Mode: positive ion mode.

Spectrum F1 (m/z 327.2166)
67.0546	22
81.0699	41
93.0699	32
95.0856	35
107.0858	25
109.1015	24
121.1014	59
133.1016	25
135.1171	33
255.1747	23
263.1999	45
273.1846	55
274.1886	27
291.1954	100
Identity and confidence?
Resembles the [M+H-H2O]+ spectrum of FA 18:2;O3 (m/z 311.2217); the precursor differs by +O. That gives C18H31O5+. Suggests an extra oxygen (hydroxylated or oxidized form). The formula is firmer than the structure. Elutes at 4.4 min.
Peak formulas, by exact mass: 291.1954 C18H27O3+ (2 H2O lost); 273.1846 C18H25O2+ (3 H2O lost); 255.1747 C18H23O+ (H8O4 lost); 135.1171 C10H15+; 133.1016 C10H13+; 121.1014 C9H13+; 109.1015 C8H13+; 107.0858 C8H11+; 95.0856 C7H11+; 93.0699 C7H9+; 81.0699 C6H9+; 67.0546 C5H7+

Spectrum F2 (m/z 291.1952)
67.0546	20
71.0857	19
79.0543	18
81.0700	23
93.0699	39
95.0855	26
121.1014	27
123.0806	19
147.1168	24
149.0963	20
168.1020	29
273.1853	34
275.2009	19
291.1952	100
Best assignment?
Composition C18H27O3+; not identified further. Possibly an in-source product of F1. Elutes at 4.4 min.
Peak formulas, by exact mass: 291.1952 C18H27O3+ precursor; 273.1853 C18H25O2+ (H2O lost); 149.0963 C10H13O+; 147.1168 C11H15+; 123.0806 C8H11O+; 121.1014 C9H13+; 95.0855 C7H11+; 93.0699 C7H9+; 81.0700 C6H9+; 79.0543 C6H7+; 71.0857 C5H11+; 67.0546 C5H7+

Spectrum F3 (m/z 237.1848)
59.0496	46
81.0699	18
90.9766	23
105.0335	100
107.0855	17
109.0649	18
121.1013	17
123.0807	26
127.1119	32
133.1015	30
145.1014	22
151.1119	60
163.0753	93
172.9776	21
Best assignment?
C15H25O2+; most likely C15H24O2 as [M+H]+. No structure assigned. Elutes at 4.4 min.
Peak formulas, by exact mass: 151.1119 C10H15O+ (C5H10O lost); 133.1015 C10H13+; 127.1119 C8H15O+; 123.0807 C8H11O+; 121.1013 C9H13+; 109.0649 C7H9O+; 107.0855 C8H11+; 105.0335 C7H5O+; 81.0699 C6H9+; 59.0496 C3H7O+

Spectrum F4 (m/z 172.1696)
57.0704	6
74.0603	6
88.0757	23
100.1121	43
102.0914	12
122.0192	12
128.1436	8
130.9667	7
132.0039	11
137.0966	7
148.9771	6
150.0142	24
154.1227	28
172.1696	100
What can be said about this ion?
C10H22NO+; most likely C10H21NO as [M+H]+. No structure assigned. Elutes at 4.4 min.
Peak formulas, by exact mass: 172.1696 C10H22NO+ precursor; 128.1436 C8H18N+ (C2H4O lost); 102.0914 C5H12NO+ (C5H10 lost); 100.1121 C6H14N+ (C4H8O lost); 88.0757 C4H10NO+ (C6H12 lost); 74.0603 C3H8NO+ (C7H14 lost); 57.0704 C4H9+
Candidates for C10H21NO [M+H]+, with the chance of each: N,N-Dimethyloctanamide, CCCCCCCC(=O)N(C)C, p=8%; N-pentylpentanamide, CCCCCNC(=O)CCCC, p=5%; Decanamide, CCCCCCCCCC(N)=O, p=5%; not listed, p=82%

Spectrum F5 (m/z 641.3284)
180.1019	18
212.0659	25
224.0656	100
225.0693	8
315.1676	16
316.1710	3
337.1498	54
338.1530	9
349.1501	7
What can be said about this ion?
No confident match or formula. Elutes at 4.5 min.

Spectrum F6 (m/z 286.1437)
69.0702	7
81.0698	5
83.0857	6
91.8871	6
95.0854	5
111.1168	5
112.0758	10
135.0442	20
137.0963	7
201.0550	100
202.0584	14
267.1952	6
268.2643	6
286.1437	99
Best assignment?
Composition C17H20NO3+; not identified further. Class: Benzodioxoles. Elutes at 4.6 min.
Peak formulas, by exact mass: 286.1437 C17H20NO3+ precursor; 201.0550 C12H9O3+ (C5H11N lost); 137.0963 C9H13O+; 135.0442 C8H7O2+; 112.0758 C6H10NO+; 111.1168 C8H15+; 95.0854 C7H11+; 83.0857 C6H11+; 81.0698 C6H9+; 69.0702 C5H9+

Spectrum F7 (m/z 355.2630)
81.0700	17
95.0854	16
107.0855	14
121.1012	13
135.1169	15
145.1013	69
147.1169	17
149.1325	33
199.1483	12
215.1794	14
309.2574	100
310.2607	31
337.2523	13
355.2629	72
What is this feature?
Composition C24H35O2+; not identified further. Class: Steroids and steroid derivatives. Elutes at 4.7 min.
Peak formulas, by exact mass: 355.2629 C24H35O2+ precursor; 337.2523 C24H33O+ (H2O lost); 309.2574 C23H33+ (CH2O2 lost); 215.1794 C16H23+; 199.1483 C15H19+; 149.1325 C11H17+; 147.1169 C11H15+; 145.1013 C11H13+; 135.1169 C10H15+; 121.1012 C9H13+; 107.0855 C8H11+; 95.0854 C7H11+; 81.0700 C6H9+

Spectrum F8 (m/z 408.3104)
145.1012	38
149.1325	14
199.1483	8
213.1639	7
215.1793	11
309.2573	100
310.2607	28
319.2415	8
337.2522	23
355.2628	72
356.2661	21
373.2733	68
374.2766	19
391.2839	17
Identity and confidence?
Tentative: 12-Ketolithocholic acid (C24H38O4, [M+NH4]+), CC(CCC(=O)O)C1CCC2C3CCC4CC(O)CCC4(C)C3CC(=O)C12C, or a close isomer. Compound class: Steroids and steroid derivatives. Elutes at 4.7 min.
Peak formulas, by exact mass: 391.2839 C24H39O4+ (NH3 lost); 373.2733 C24H37O3+ (H2O + NH3 lost); 355.2628 C24H35O2+ (2 H2O + NH3 lost); 337.2522 C24H33O+ (H9NO3 lost); 309.2573 C23H33+ (CH9NO4 lost); 215.1793 C16H23+; 213.1639 C16H21+; 199.1483 C15H19+; 149.1325 C11H17+; 145.1012 C11H13+

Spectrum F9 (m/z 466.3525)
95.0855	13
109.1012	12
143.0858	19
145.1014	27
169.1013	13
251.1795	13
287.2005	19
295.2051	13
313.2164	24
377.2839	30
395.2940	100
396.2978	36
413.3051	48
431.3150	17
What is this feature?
C27H48NO5+; most likely C27H44O5 as [M+NH4]+. No structure assigned. Class: Steroids and steroid derivatives. Elutes at 4.7 min.
Peak formulas, by exact mass: 431.3150 C27H43O4+ (H2O + NH3 lost); 413.3051 C27H41O3+ (2 H2O + NH3 lost); 395.2940 C27H39O2+ (H9NO3 lost); 377.2839 C27H37O+ (H11NO4 lost); 251.1795 C19H23+; 169.1013 C13H13+; 145.1014 C11H13+; 143.0858 C11H11+; 109.1012 C8H13+; 95.0855 C7H11+
Candidates for C27H44O5 [M+NH4]+, with the chance of each: 3alpha,12alpha-Dihydroxy-7-oxo-5beta-cholestan-26-oic acid, CC(CCCC(C)C1CCC2C3C(=O)CC4CC(O)CCC4(C)C3CC(O)C12C)C(=O)O, p=15%; CC1(C)CCC(C(C)(O)C2CCC3(O)C4=CCC5CC(O)C(O)CC5(C)C4CCC23C)O1, p=4%; not listed, p=81%

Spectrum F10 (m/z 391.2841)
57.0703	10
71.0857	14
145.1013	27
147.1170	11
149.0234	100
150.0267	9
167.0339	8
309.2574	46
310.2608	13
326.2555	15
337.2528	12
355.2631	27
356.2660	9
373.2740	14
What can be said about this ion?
Composition C24H39O4+; not identified further. Class: Steroids and steroid derivatives. Elutes at 4.8 min.
Peak formulas, by exact mass: 373.2740 C24H37O3+ (H2O lost); 355.2631 C24H35O2+ (2 H2O lost); 337.2528 C24H33O+ (3 H2O lost); 309.2574 C23H33+ (CH6O4 lost); 167.0339 C8H7O4+; 149.0234 C8H5O3+; 147.1170 C11H15+; 145.1013 C11H13+; 71.0857 C5H11+; 57.0703 C4H9+

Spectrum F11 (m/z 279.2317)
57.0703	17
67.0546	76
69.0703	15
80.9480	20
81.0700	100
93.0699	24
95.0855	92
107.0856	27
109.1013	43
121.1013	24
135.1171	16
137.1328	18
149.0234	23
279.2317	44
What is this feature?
Composition C18H31O2+; not identified further. Class: Fatty Acyls. Elutes at 4.8 min.
Peak formulas, by exact mass: 279.2317 C18H31O2+ precursor; 137.1328 C10H17+; 135.1171 C10H15+; 121.1013 C9H13+; 109.1013 C8H13+; 107.0856 C8H11+; 95.0855 C7H11+; 93.0699 C7H9+; 81.0700 C6H9+; 69.0703 C5H9+; 67.0546 C5H7+; 57.0703 C4H9+

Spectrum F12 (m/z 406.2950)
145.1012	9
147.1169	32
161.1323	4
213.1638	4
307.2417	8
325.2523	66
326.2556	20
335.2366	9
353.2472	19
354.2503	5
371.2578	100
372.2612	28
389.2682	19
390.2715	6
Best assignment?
Composition C24H40NO4+; not identified further. Class: Steroids and steroid derivatives. Elutes at 4.8 min.
Peak formulas, by exact mass: 389.2682 C24H37O4+ (NH3 lost); 371.2578 C24H35O3+ (H2O + NH3 lost); 353.2472 C24H33O2+ (2 H2O + NH3 lost); 335.2366 C24H31O+ (H9NO3 lost); 325.2523 C23H33O+ (CH7NO3 lost); 307.2417 C23H31+ (CH9NO4 lost); 213.1638 C16H21+; 161.1323 C12H17+; 147.1169 C11H15+; 145.1012 C11H13+

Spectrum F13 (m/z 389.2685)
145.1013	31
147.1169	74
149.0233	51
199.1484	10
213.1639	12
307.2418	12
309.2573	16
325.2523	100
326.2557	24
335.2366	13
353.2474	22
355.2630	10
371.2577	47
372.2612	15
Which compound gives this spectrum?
Composition C24H37O4+; not identified further. Class: Steroids and steroid derivatives. Elutes at 4.8 min.
Peak formulas, by exact mass: 371.2577 C24H35O3+ (H2O lost); 353.2474 C24H33O2+ (2 H2O lost); 335.2366 C24H31O+ (3 H2O lost); 325.2523 C23H33O+ (CH2O2 + H2O lost); 309.2573 C23H33+ (CH4O4 lost); 307.2418 C23H31+ (CH6O4 lost); 213.1639 C16H21+; 199.1484 C15H19+; 149.0233 C8H5O3+; 147.1169 C11H15+; 145.1013 C11H13+

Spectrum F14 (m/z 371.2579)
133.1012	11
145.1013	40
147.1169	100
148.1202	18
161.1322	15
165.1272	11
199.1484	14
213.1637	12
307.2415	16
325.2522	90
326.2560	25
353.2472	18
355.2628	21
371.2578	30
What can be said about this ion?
Composition C24H35O3+; not identified further. Class: Steroids and steroid derivatives. Elutes at 4.8 min.
Peak formulas, by exact mass: 371.2578 C24H35O3+ precursor; 353.2472 C24H33O2+ (H2O lost); 325.2522 C23H33O+ (CH2O2 lost); 307.2415 C23H31+ (CH2O2 + H2O lost); 213.1637 C16H21+; 199.1484 C15H19+; 165.1272 C11H17O+; 161.1322 C12H17+; 147.1169 C11H15+; 145.1013 C11H13+; 133.1012 C10H13+

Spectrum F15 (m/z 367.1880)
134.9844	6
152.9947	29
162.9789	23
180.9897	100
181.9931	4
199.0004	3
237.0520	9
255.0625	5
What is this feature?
C16H32O7P+; most likely C16H31O7P as [M+H]+. No structure assigned. Class: Organic phosphonic acids and derivatives. Elutes at 4.8 min.
Peak formulas, by exact mass: 255.0625 C8H16O7P+; 237.0520 C8H14O6P+; 180.9897 C4H6O6P+; 162.9789 C4H4O5P+; 152.9947 C3H6O5P+; 134.9844 C3H4O4P+
Candidates for C16H31O7P [M+H]+, with the chance of each: CCCCOC(=O)CC(C(=O)O)P(=O)(OCCCC)OCCCC (in silico), p=7%; CCCCOC(=O)CC(C(=O)OCCCC)P(=O)(OCC)OCC (in silico), p=5%; not listed, p=88%

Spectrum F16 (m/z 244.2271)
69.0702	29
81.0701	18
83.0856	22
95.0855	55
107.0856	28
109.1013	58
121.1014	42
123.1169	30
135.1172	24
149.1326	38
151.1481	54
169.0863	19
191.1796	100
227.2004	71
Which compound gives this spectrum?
Composition C14H30NO2+; not identified further. Elutes at 4.8 min.
Peak formulas, by exact mass: 227.2004 C14H27O2+ (NH3 lost); 191.1796 C14H23+ (2 H2O + NH3 lost); 151.1481 C11H19+ (C3H11NO2 lost); 149.1326 C11H17+ (C3H13NO2 lost); 123.1169 C9H15+; 121.1014 C9H13+; 109.1013 C8H13+; 107.0856 C8H11+; 95.0855 C7H11+; 83.0856 C6H11+; 81.0701 C6H9+; 69.0702 C5H9+

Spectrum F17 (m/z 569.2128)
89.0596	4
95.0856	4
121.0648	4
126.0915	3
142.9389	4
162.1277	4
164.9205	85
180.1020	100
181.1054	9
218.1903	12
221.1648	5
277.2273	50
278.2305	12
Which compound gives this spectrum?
No confident match or formula. Elutes at 4.9 min.

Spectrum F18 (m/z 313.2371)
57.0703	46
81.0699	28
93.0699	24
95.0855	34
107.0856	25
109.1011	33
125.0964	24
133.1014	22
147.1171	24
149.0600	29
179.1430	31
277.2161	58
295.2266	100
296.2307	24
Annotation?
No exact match. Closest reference: FA 18:2;O3 ([M+H-H2O]+ 311.2217), shifted by +2.0157 (+H2). That gives C18H33O4+. The scaffold is a hypothesis. Elutes at 4.9 min.
Peak formulas, by exact mass: 295.2266 C18H31O3+ (H2O lost); 277.2161 C18H29O2+ (2 H2O lost); 179.1430 C12H19O+; 147.1171 C11H15+; 133.1014 C10H13+; 125.0964 C8H13O+; 109.1011 C8H13+; 107.0856 C8H11+; 95.0855 C7H11+; 93.0699 C7H9+; 81.0699 C6H9+; 57.0703 C4H9+

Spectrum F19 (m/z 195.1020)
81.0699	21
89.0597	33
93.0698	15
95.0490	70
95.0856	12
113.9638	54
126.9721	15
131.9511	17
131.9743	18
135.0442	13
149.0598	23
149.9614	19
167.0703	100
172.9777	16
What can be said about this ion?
C11H15O3+; most likely C11H14O3 as [M+H]+. No structure assigned. Elutes at 4.9 min.
Peak formulas, by exact mass: 167.0703 C9H11O3+ (C2H4 lost); 149.0598 C9H9O2+ (C2H6O lost); 135.0442 C8H7O2+ (C3H8O lost); 95.0856 C7H11+; 95.0490 C6H7O+; 93.0698 C7H9+; 81.0699 C6H9+
Candidates for C11H14O3 [M+H]+, with the chance of each: Ethyl 4-ethoxybenzoate, CCOC(=O)c1ccc(OCC)cc1, p=41%; not listed, p=59%

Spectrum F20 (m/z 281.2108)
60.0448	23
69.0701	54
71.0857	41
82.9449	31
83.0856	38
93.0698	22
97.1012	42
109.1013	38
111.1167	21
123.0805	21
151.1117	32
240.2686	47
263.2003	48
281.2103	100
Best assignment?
Composition C17H29O3+; not identified further. Elutes at 4.9 min.
Peak formulas, by exact mass: 281.2103 C17H29O3+ precursor; 263.2003 C17H27O2+ (H2O lost); 151.1117 C10H15O+; 123.0805 C8H11O+; 111.1167 C8H15+; 109.1013 C8H13+; 97.1012 C7H13+; 93.0698 C7H9+; 83.0856 C6H11+; 71.0857 C5H11+; 69.0701 C5H9+
